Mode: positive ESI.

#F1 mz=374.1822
mz 79.0545 intens 10 C6H7+
mz 81.0701 intens 11 C6H9+
mz 95.0493 intens 3 C6H7O+
mz 97.0287 intens 7 C5H5O2+
mz 109.0650 intens 3 C7H9O+
mz 111.0805 intens 100 C7H11O+
mz 117.0702 intens 3 C9H9+
mz 145.0648 intens 11 C10H9O+
mz 163.0756 intens 8 C10H11O2+
mz 187.0753 intens 3 C12H11O2+ (loss of C5H17NO6)
mz 205.0860 intens 11 C12H13O3+ (loss of C5H15NO5)
mz 223.0972 intens 11 C12H15O4+ (loss of C5H13NO4)
mz 265.1078 intens 9 C14H17O5+ (loss of C3H11NO3)
Annotation: C17H24O8, [M+NH4]+: [(E)-3-acetyloxy-7-hydroxy-6-methoxy-7-(6-oxo-2,3-dihydropyran-2-yl)hept-4-en-2-yl] acetate or an isomer (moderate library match). COC(C=CC(OC(C)=O)C(C)OC(C)=O)C(O)C1CC=CC(=O)O1. Compound class: Organic acids and derivatives / Carboxylic acids and derivatives. It comes off at 3.2 min.

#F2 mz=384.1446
mz 188.0707 intens 39 C11H10NO2+ (loss of C10H12O4)
mz 189.0769 intens 5
mz 190.0863 intens 48 C11H12NO2+ (loss of C10H10O4)
mz 191.0898 intens 4
mz 291.0651 intens 3 C18H11O4+ (loss of C3H11NO2)
mz 303.0645 intens 10 C19H11O4+ (loss of C2H11NO2)
mz 320.0914 intens 4 C19H14NO4+ (loss of C2H8O2)
mz 334.1072 intens 12 C20H16NO4+ (loss of CH6O2)
mz 352.1183 intens 100 C20H18NO5+ (loss of CH4O)
mz 353.1216 intens 15
mz 366.1343 intens 3 C21H20NO5+ (loss of H2O)
mz 384.1446 intens 13 precursor
Annotation: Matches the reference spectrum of Rhoeadine. Formula C21H21NO6, ion [M+H]+, structure COC1OC2c3cc4c(cc3CCN(C)C2c2ccc3c(c21)OCO3)OCO4. No standard was run, so an isomer is possible. Belongs to Alkaloids and derivatives / Rhoeadine alkaloids. It comes off at 3.2 min.

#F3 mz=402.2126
mz 58.0153 intens 4
mz 79.0545 intens 5 C6H7+
mz 81.0699 intens 7 C6H9+
mz 97.0281 intens 5 C5H5O2+
mz 111.0804 intens 100 C7H11O+
mz 137.0233 intens 6 C7H5O3+
mz 145.0655 intens 6 C10H9O+
mz 181.1079 intens 5 C7H17O5+
mz 185.8839 intens 5
mz 215.1702 intens 5
mz 223.0965 intens 8 C12H15O4+ (loss of C7H17NO4)
mz 241.0862 intens 96
mz 297.1331 intens 10 C15H21O6+ (loss of C4H11NO2)
mz 338.7944 intens 5
mz 339.2804 intens 6
Annotation: Likely formula C19H28O8 ([M+NH4]+, ion C19H32NO8+). Class: Carboxylic acids and derivatives. Confidence 0.97. It comes off at 3.2 min.
Chance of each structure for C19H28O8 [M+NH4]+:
  CCCC(=O)OC(C=CC(OC)C(O)C1CC=CC(=O)O1)C(C)OC(C)=O (in silico) (0.17)
  CCCC(=O)OC(C)C(C=CC(OC)C(O)C1CC=CC(=O)O1)OC(C)=O (in silico) (0.03)
  none of these (0.80)

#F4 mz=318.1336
mz 58.9835 intens 4
mz 107.0496 intens 9 C7H7O+
mz 125.0602 intens 7 C7H9O2+ (loss of C10H11NO3)
mz 195.0286 intens 74 C9H7O5+ (loss of C8H13N)
mz 217.0851 intens 11 C13H13O3+ (loss of C4H7NO2)
mz 268.0916 intens 5
mz 273.0756 intens 100 C15H13O5+ (loss of C2H7N)
Annotation: Ion formula C17H20NO5+; adduct and structure open. Confidence 0.99. It comes off at 3.2 min.

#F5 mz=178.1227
mz 58.0656 intens 18 C3H8N+ (loss of C8H8O)
mz 59.0734 intens 2
mz 90.9477 intens 3
mz 91.0542 intens 10 C7H7+ (loss of C4H9NO)
mz 119.0492 intens 48 C8H7O+ (loss of C3H9N)
mz 120.0526 intens 2
mz 128.9507 intens 3
mz 145.0282 intens 2
mz 146.9615 intens 2
mz 172.9534 intens 3
mz 178.1227 intens 100 precursor
Annotation: Ion formula C11H16NO+; adduct and structure open. Confidence 1.00. It comes off at 3.2 min.
Chance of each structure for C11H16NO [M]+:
  (3-formylphenyl)methyl-trimethylazanium, C[N+](C)(C)Cc1cccc(C=O)c1 (0.34)
  (2-formylphenyl)methyl-trimethylazanium, C[N+](C)(C)Cc1ccccc1C=O (0.27)
  trimethyl(phenacyl)azanium, C[N+](C)(C)CC(=O)c1ccccc1 (0.16)
  (4-formylphenyl)methyl-trimethylazanium, C[N+](C)(C)Cc1ccc(C=O)cc1 (0.04)
  none of these (0.19)

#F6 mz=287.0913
mz 55.0366 intens 5
mz 107.0491 intens 23 C7H7O+ (loss of C9H8O4)
mz 121.0285 intens 99 C7H5O2+ (loss of C9H10O3)
mz 139.0399 intens 7 C7H7O3+ (loss of C9H8O2)
mz 167.0339 intens 82 C8H7O4+ (loss of C8H8O)
mz 193.0494 intens 25 C10H9O4+ (loss of C6H6O)
mz 245.0811 intens 35 C14H13O4+ (loss of C2H2O)
mz 263.9041 intens 18
mz 271.7135 intens 5
mz 287.0901 intens 100 precursor
Annotation: Likely formula C16H14O5 ([M+H]+, ion C16H15O5+). Confidence 0.93. It comes off at 3.3 min.
Chance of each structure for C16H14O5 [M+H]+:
  licochalcone B, COc1c(C=CC(=O)c2ccc(O)cc2)ccc(O)c1O (0.30)
  COc1cc(O)cc(O)c1C=CC(=O)c1ccc(O)cc1 (0.16)
  COc1cc(O)c(O)cc1C=CC(=O)c1ccc(O)cc1 (0.03)
  none of these (0.51)

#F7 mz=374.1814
mz 79.0544 intens 13 C6H7+
mz 81.0701 intens 15 C6H9+
mz 95.0491 intens 6 C6H7O+
mz 97.0285 intens 8 C5H5O2+ from *C1CC=CC(=O)O1
mz 109.0648 intens 3 C7H9O+
mz 111.0805 intens 100 C7H11O+
mz 112.0841 intens 4
mz 117.0699 intens 7 C9H9+
mz 145.0649 intens 8 C10H9O+
mz 159.0807 intens 5 C11H11O+
mz 163.0755 intens 8 C10H11O2+
mz 179.0704 intens 3 C10H11O3+ (loss of C7H17NO5)
mz 187.0751 intens 6 C12H11O2+ (loss of C5H17NO6)
mz 205.0861 intens 11 C12H13O3+ (loss of C5H15NO5)
mz 223.0969 intens 10 C12H15O4+ (loss of C5H13NO4)
mz 265.1069 intens 8 C14H17O5+ (loss of C3H11NO3)
mz 297.1346 intens 4 C15H21O6+ (loss of C2H7NO2)
Annotation: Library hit: [(E)-3-acetyloxy-7-hydroxy-6-methoxy-7-(6-oxo-2,3-dihydropyran-2-yl)hept-4-en-2-yl] acetate; C17H24O8; [M+NH4]+; CC(=O)OC(C=CC(OC)C(O)C1CC=CC(=O)O1)C(C)OC(C)=O. (Organic acids and derivatives > Carboxylic acids and derivatives). It comes off at 3.3 min.

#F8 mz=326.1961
mz 67.0546 intens 12 C5H7+
mz 69.0702 intens 47 C5H9+
mz 74.0239 intens 11 C2H4NO2+
mz 95.0855 intens 10 C7H11+
mz 109.0649 intens 14 C7H9O+
mz 109.1013 intens 93 C8H13+
mz 111.1169 intens 13 C8H15+
mz 114.0550 intens 100 C5H8NO2+
mz 137.0600 intens 23 C8H9O2+ (loss of C9H19NO3)
mz 137.0962 intens 24 C9H13O+ (loss of C8H15NO4)
mz 142.0499 intens 14 C6H8NO3+ (loss of C11H20O2)
mz 152.0709 intens 28 C8H10NO2+ (loss of C9H18O3)
mz 154.0863 intens 10 C8H12NO2+ (loss of C9H16O3)
mz 154.1228 intens 49 C9H16NO+ (loss of C8H12O4)
mz 166.1227 intens 14 C10H16NO+ (loss of C7H12O4)
mz 172.0967 intens 11 C8H14NO3+ (loss of C9H14O2)
mz 180.0659 intens 14 C9H10NO3+ (loss of C8H18O2)
mz 198.0758 intens 11 C9H12NO4+ (loss of C8H16O)
mz 224.1645 intens 29 C13H22NO2+ (loss of C4H6O3)
mz 290.1743 intens 33 C17H24NO3+ (loss of 2 H2O)
mz 308.1849 intens 15 C17H26NO4+ (loss of H2O)
mz 326.1963 intens 51 precursor
Annotation: Ion formula C17H28NO5+; adduct and structure open. Confidence 1.00. It comes off at 3.4 min.

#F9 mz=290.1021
mz 189.0548 intens 12 C11H9O3+ (loss of C4H7NO2)
mz 203.0706 intens 9 C12H11O3+ (loss of C3H5NO2)
mz 215.0703 intens 4 C13H11O3+ (loss of C2H5NO2)
mz 217.0860 intens 17 C13H13O3+ (loss of C2H3NO2)
mz 227.0708 intens 6 C14H11O3+ (loss of CH5NO2)
mz 245.0808 intens 8 C14H13O4+ (loss of CH3NO)
mz 273.0757 intens 100 C15H13O5+ (loss of NH3)
mz 274.0791 intens 8
Annotation: Likely formula C15H12O5 ([M+NH4]+, ion C15H16NO5+). Confidence 0.95. It comes off at 3.4 min.
Chance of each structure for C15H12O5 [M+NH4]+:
  7-methoxy-8-(3-methyl-5-oxo-2H-furan-4-yl)chromen-2-one, COc1ccc2ccc(=O)oc2c1C1=C(C)COC1=O (0.39)
  7-methoxy-8-(4-methyl-5-oxo-2H-furan-3-yl)chromen-2-one, COc1ccc2ccc(=O)oc2c1C1=C(C)C(=O)OC1 (0.18)
  7-methoxy-6-(4-methyl-5-oxo-2H-furan-2-yl)chromen-2-one, COc1cc2oc(=O)ccc2cc1C1C=C(C)C(=O)O1 (0.04)
  none of these (0.39)

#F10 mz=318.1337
mz 189.0545 intens 8 C11H9O3+ (loss of C6H11NO2)
mz 195.0291 intens 27 C9H7O5+ (loss of C8H13N)
mz 203.0703 intens 7 C12H11O3+ (loss of C5H9NO2)
mz 217.0859 intens 14 C13H13O3+ (loss of C4H7NO2)
mz 245.0808 intens 7 C14H13O4+ (loss of C3H7NO)
mz 273.0756 intens 100 C15H13O5+ (loss of C2H7N)
mz 274.0789 intens 10
mz 318.1341 intens 5 precursor
Annotation: Ion formula C17H20NO5+; adduct and structure open. Confidence 0.99. It comes off at 3.4 min.

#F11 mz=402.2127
mz 79.0544 intens 8 C6H7+
mz 81.0702 intens 10 C6H9+
mz 95.0493 intens 4 C6H7O+
mz 97.0286 intens 4 C5H5O2+
mz 109.0653 intens 3
mz 111.0805 intens 100 C7H11O+
mz 112.0838 intens 3
mz 131.0488 intens 9 C9H7O+
mz 137.0236 intens 8 C7H5O3+
mz 143.0854 intens 4
mz 145.0648 intens 11 C10H9O+
mz 159.0800 intens 3
mz 163.0755 intens 10 C10H11O2+
mz 205.0856 intens 18 C12H13O3+ (loss of C7H19NO5)
mz 223.0968 intens 16 C12H15O4+ (loss of C7H17NO4)
mz 241.0861 intens 77
mz 265.1075 intens 14
mz 297.1319 intens 18 C15H21O6+ (loss of C4H11NO2)
Annotation: Likely formula C19H28O8 ([M+NH4]+, ion C19H32NO8+). Confidence 0.99. It comes off at 3.4 min.
Chance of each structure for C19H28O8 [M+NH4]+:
  CCCC(=O)OC(C=CC(OC)C(O)C1CC=CC(=O)O1)C(C)OC(C)=O (in silico) (0.17)
  CCCC(=O)OC(C)C(C=CC(OC)C(O)C1CC=CC(=O)O1)OC(C)=O (in silico) (0.03)
  none of these (0.80)

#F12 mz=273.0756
mz 131.0488 intens 4 C9H7O+ (loss of C6H6O4)
mz 159.0444 intens 2 C10H7O2+ (loss of C5H6O3)
mz 187.0388 intens 3 C11H7O3+ (loss of C4H6O2)
mz 189.0548 intens 49 C11H9O3+ (loss of C4H4O2)
mz 190.0582 intens 4
mz 203.0704 intens 29 C12H11O3+ (loss of C3H2O2)
mz 204.0740 intens 2
mz 212.0472 intens 2
mz 215.0704 intens 17 C13H11O3+ (loss of C2H2O2)
mz 217.0862 intens 44 C13H13O3+ (loss of C2O2)
mz 218.0888 intens 4
mz 227.0708 intens 19 C14H11O3+ (loss of CH2O2)
mz 232.9280 intens 4
mz 245.0811 intens 22 C14H13O4+ (loss of CO)
mz 246.0848 intens 2
mz 250.9384 intens 2
mz 273.0757 intens 100 precursor
Annotation: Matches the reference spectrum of 7-methoxy-8-(3-methyl-5-oxo-2H-furan-4-yl)chromen-2-one. Formula C15H12O5, ion [M+H]+, structure c1(C2=C(C)COC2=O)c(OC)ccc2ccc(=O)oc12. Class: Coumarins and derivatives. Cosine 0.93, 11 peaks. May be an in-source fragment of F9. It comes off at 3.4 min.

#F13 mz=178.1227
mz 58.0656 intens 20 C3H8N+ (loss of C8H8O)
mz 88.0217 intens 2
mz 90.9478 intens 3
mz 91.0543 intens 13 C7H7+ (loss of C4H9NO)
mz 107.0494 intens 2
mz 119.0493 intens 48 C8H7O+ (loss of C3H9N)
mz 120.0528 intens 2
mz 128.9508 intens 3
mz 146.9615 intens 2
mz 172.9524 intens 2
mz 178.1228 intens 100 precursor
Annotation: Ion formula C11H16NO+; adduct and structure open. Class: Benzene and substituted derivatives. Confidence 1.00. It comes off at 3.4 min.
Chance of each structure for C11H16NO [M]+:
  (3-formylphenyl)methyl-trimethylazanium, C[N+](C)(C)Cc1cccc(C=O)c1 (0.18)
  (2-formylphenyl)methyl-trimethylazanium, C[N+](C)(C)Cc1ccccc1C=O (0.18)
  trimethyl(phenacyl)azanium, C[N+](C)(C)CC(=O)c1ccccc1 (0.16)
  (4-formylphenyl)methyl-trimethylazanium, C[N+](C)(C)Cc1ccc(C=O)cc1 (0.04)
  none of these (0.44)

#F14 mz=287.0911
mz 65.9280 intens 4
mz 79.9086 intens 5
mz 84.9594 intens 5
mz 107.0492 intens 25 C7H7O+ (loss of C9H8O4)
mz 121.0286 intens 100 C7H5O2+ from *C(=O)c1ccc(O)cc1
mz 139.0388 intens 9 C7H7O3+ from *c1ccc(O)c(O)c1OC
mz 193.0495 intens 29 C10H9O4+ from *C(=O)C=Cc1ccc(O)c(O)c1OC
mz 203.0346 intens 10
mz 245.0814 intens 37 C14H13O4+ (loss of C2H2O)
mz 287.0910 intens 32 precursor
Annotation: Neutral formula C16H14O5 ([M+H]+); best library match licochalcone B, SMILES COc1c(C=CC(=O)c2ccc(O)cc2)ccc(O)c1O. (Linear 1,3-diarylpropanoids). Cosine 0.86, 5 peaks. It comes off at 3.5 min.

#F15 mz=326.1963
mz 69.0702 intens 40 C5H9+
mz 74.0240 intens 9 C2H4NO2+
mz 88.0757 intens 10 C4H10NO+
mz 98.0601 intens 10 C5H8NO+
mz 109.0649 intens 7 C7H9O+
mz 109.1013 intens 100 C8H13+
mz 111.1166 intens 11 C8H15+
mz 114.0551 intens 95 C5H8NO2+
mz 137.0597 intens 20 C8H9O2+ (loss of C9H19NO3)
mz 137.0959 intens 11 C9H13O+ (loss of C8H15NO4)
mz 142.0498 intens 14 C6H8NO3+ (loss of C11H20O2)
mz 152.0707 intens 23 C8H10NO2+ (loss of C9H18O3)
mz 154.0869 intens 13 C8H12NO2+ (loss of C9H16O3)
mz 154.1228 intens 37 C9H16NO+ (loss of C8H12O4)
mz 166.1229 intens 16 C10H16NO+ (loss of C7H12O4)
mz 172.0970 intens 9 C8H14NO3+ (loss of C9H14O2)
mz 180.0653 intens 19 C9H10NO3+ (loss of C8H18O2)
mz 198.0762 intens 8 C9H12NO4+ (loss of C8H16O)
mz 224.1647 intens 19 C13H22NO2+ (loss of C4H6O3)
mz 290.1751 intens 28 C17H24NO3+ (loss of 2 H2O)
mz 308.1847 intens 15 C17H26NO4+ (loss of H2O)
mz 326.1962 intens 46 precursor
Annotation: Ion formula C17H28NO5+; adduct and structure open. Confidence 1.00. It comes off at 3.5 min.

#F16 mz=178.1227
mz 55.9349 intens 2
mz 58.0656 intens 23 C3H8N+ (loss of C8H8O)
mz 59.0734 intens 2
mz 90.9476 intens 2
mz 91.0543 intens 13 C7H7+ (loss of C4H9NO)
mz 107.0491 intens 2
mz 119.0492 intens 49 C8H7O+ (loss of C3H9N)
mz 128.9509 intens 3
mz 146.9612 intens 3
mz 155.9748 intens 2
mz 172.9530 intens 3
mz 178.1228 intens 100 precursor
Annotation: Ion formula C11H16NO+; adduct and structure open. Confidence 1.00. It comes off at 3.6 min.
Chance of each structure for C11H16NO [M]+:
  (3-formylphenyl)methyl-trimethylazanium, C[N+](C)(C)Cc1cccc(C=O)c1 (0.18)
  (2-formylphenyl)methyl-trimethylazanium, C[N+](C)(C)Cc1ccccc1C=O (0.18)
  trimethyl(phenacyl)azanium, C[N+](C)(C)CC(=O)c1ccccc1 (0.16)
  (4-formylphenyl)methyl-trimethylazanium, C[N+](C)(C)Cc1ccc(C=O)cc1 (0.04)
  none of these (0.44)

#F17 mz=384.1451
mz 59.0496 intens 29
mz 117.0912 intens 8
mz 190.0863 intens 100 C11H12NO2+ (loss of C10H10O4)
mz 191.0897 intens 6
mz 334.1077 intens 6 C20H16NO4+ (loss of CH6O2)
mz 352.1186 intens 59 C20H18NO5+ (loss of CH4O)
mz 353.1219 intens 10
Annotation: Level 3: C21H21NO6 | [M+H]+ | Rhoeadine or isomer | COC1OC2c3cc4c(cc3CCN(C)C2c2ccc3c(c21)OCO3)OCO4. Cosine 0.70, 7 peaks. It comes off at 3.6 min.

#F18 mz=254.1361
mz 57.0340 intens 6 C3H5O+ (loss of C8H16NNaO3)
mz 69.0338 intens 14 C4H5O+ (loss of C7H16NNaO3)
mz 99.9872 intens 5
mz 123.0558 intens 3
mz 136.0082 intens 6
mz 153.0547 intens 100 C8H9O3+ (loss of C3H12NNaO)
mz 154.0582 intens 4
mz 201.9230 intens 3
mz 213.9230 intens 24
mz 226.9536 intens 5
mz 237.0762 intens 45
mz 238.0809 intens 4
mz 254.1363 intens 82 precursor
Annotation: Likely formula C11H21NO4 ([M+Na]+, ion C11H21NNaO4+). This ion alone may not settle the call. Confidence 0.92. It comes off at 3.6 min.

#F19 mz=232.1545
mz 55.0548 intens 3 C4H7+ (loss of C7H15NO4)
mz 72.0811 intens 100 C4H10N+ valine immonium
mz 73.0651 intens 3 C4H9O+ from *C(O)C(C)C
mz 132.1020 intens 41 C6H14NO2+ from *NC(C(=O)OC)C(C)C
mz 172.1333 intens 52 C9H18NO2+ from *C(NC(=O)C(O)C(C)C)C(C)C
mz 200.1277 intens 4 C10H18NO3+ (loss of CH4O)
mz 232.1539 intens 3 precursor
Annotation: C11H21NO4, seen as [M+H]+. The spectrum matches methyl 2-[(2-hydroxy-3-methylbutanoyl)amino]-3-methylbutanoate [IIN-based: Match], COC(=O)C(NC(=O)C(O)C(C)C)C(C)C (MSI level 2). Stereochemistry is not determined. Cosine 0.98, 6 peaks. It comes off at 3.6 min.

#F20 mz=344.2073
mz 69.0706 intens 34 C5H9+
mz 72.0813 intens 22
mz 74.0245 intens 8 C2H4NO2+
mz 85.0287 intens 6 C4H5O2+
mz 89.0602 intens 7 C4H9O2+
mz 109.1014 intens 72 C8H13+
mz 111.1174 intens 8 C8H15+
mz 114.0550 intens 100 C5H8NO2+
mz 133.0851 intens 6 C6H13O3+
mz 137.0599 intens 12 C8H9O2+
mz 137.0968 intens 6 C9H13O+
mz 152.0712 intens 25 C8H10NO2+ (loss of C9H20O4)
mz 154.1232 intens 27 C9H16NO+ (loss of C8H14O5)
mz 155.0711 intens 7 C8H11O3+ (loss of C9H19NO3)
mz 166.1230 intens 10 C10H16NO+ (loss of C7H14O5)
mz 180.0657 intens 6 C9H10NO3+ (loss of C8H20O3)
mz 198.0756 intens 8 C9H12NO4+ (loss of C8H18O2)
mz 224.1656 intens 8 C13H22NO2+ (loss of C4H8O4)
mz 232.9297 intens 8
mz 290.1763 intens 29 C17H24NO3+ (loss of 3 H2O)
mz 308.1866 intens 8 C17H26NO4+ (loss of 2 H2O)
mz 326.1966 intens 41 C17H28NO5+ (loss of H2O)
Annotation: Level 3: C17H29NO6 | [M+H]+ | 3-hydroxy-6-[[(E)-3-hydroxy-2,4-dimethylhept-4-enoyl]amino]-2,4-dimethyl-5-oxohexanoic acid or isomer | CCC=C(C)C(O)C(C)C(=O)NCC(=O)C(C)C(O)C(C)C(=O)O. (Organic acids and derivatives > Hydroxy acids and derivatives). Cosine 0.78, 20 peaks. It comes off at 3.6 min.

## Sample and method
Instrument: Q-Exactive plus
Sample: material: NIH standard mixture; run type: standard; dose: concentration level 2; method: MS1 resolution 17K, TOP4
Dataset: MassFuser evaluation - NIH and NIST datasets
